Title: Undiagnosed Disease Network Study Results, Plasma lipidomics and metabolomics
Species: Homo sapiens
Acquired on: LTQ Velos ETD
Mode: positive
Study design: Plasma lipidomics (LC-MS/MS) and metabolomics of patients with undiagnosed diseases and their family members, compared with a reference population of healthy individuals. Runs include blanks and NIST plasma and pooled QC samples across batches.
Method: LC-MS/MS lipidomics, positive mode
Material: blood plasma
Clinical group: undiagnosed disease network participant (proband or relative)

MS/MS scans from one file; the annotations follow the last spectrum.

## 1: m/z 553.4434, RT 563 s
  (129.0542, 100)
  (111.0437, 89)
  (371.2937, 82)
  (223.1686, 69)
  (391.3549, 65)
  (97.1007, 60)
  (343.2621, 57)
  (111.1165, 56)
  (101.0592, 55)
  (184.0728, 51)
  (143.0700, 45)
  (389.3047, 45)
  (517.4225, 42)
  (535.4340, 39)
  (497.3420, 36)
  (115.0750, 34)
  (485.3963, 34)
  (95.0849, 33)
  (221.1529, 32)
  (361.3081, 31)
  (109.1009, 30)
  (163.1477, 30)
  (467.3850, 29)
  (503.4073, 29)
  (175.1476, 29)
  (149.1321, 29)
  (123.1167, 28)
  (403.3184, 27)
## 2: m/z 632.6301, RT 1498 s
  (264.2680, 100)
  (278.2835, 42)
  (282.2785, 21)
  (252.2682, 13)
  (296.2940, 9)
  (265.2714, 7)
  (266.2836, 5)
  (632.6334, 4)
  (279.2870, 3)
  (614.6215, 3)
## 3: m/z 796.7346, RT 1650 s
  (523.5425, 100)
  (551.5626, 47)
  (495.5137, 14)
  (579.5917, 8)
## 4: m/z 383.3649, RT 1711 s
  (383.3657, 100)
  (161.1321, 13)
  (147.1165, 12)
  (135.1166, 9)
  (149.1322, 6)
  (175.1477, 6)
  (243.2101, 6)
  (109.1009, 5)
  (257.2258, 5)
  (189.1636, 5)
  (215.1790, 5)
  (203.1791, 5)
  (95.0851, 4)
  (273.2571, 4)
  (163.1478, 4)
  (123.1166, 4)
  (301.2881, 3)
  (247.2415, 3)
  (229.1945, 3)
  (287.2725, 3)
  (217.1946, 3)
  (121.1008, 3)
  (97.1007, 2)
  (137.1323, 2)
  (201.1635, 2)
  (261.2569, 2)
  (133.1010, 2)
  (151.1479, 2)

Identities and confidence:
1 (553.4434): Level 4: C33H60O6 | [M+H]+.
Peak assignments: 535.4340 C33H59O5+; 517.4225 C33H57O4+; 503.4073 C32H55O4+; 485.3963 C32H53O3+; 391.3549 C26H47O2+; 361.3081 C24H41O2+; 223.1686 C14H23O2+; 221.1529 C14H21O2+; 184.0728 C9H12O4+•; 175.1476 C13H19+; 163.1477 C12H19+; 149.1321 C11H17+; 143.0700 C7H11O3+; 129.0542 C6H9O3+; 123.1167 C9H15+; 115.0750 C6H11O2+; 111.1165 C8H15+; 111.0437 C6H7O2+; 109.1009 C8H13+; 101.0592 C5H9O2+; 97.1007 C7H13+; 95.0849 C7H11+
2 (632.6301): Level 3: Cer 42:1;O2 | C42H83NO3 | [M+H-H2O]+. Only the total of carbons and double bonds is known.
Peak assignments: 632.6334 C42H82NO2+ (precursor); 296.2940 C19H38NO+; 282.2785 C18H36NO+; 278.2835 C19H36N+; 266.2836 C18H36N+; 264.2680 C18H34N+; 252.2682 C17H34N+
3 (796.7346): Composition C49H98NO6+; not identified further.
Peak assignments: 523.5425 C35H71O2+; 495.5137 C33H67O2+
4 (383.3649): Composition C28H47+; not identified further. Likely class: Steroids and steroid derivatives.
Peak assignments: 383.3657 C28H47+ (precursor); 301.2881 C22H37+; 287.2725 C21H35+; 273.2571 C20H33+; 261.2569 C19H33+; 257.2258 C19H29+; 247.2415 C18H31+; 243.2101 C18H27+; 229.1945 C17H25+; 217.1946 C16H25+; 215.1790 C16H23+; 203.1791 C15H23+; 201.1635 C15H21+; 189.1636 C14H21+; 175.1477 C13H19+; 163.1478 C12H19+; 161.1321 C12H17+; 151.1479 C11H19+; 149.1322 C11H17+; 147.1165 C11H15+; 137.1323 C10H17+; 135.1166 C10H15+; 133.1010 C10H13+; 123.1166 C9H15+; 121.1008 C9H13+; 109.1009 C8H13+; 97.1007 C7H13+; 95.0851 C7H11+
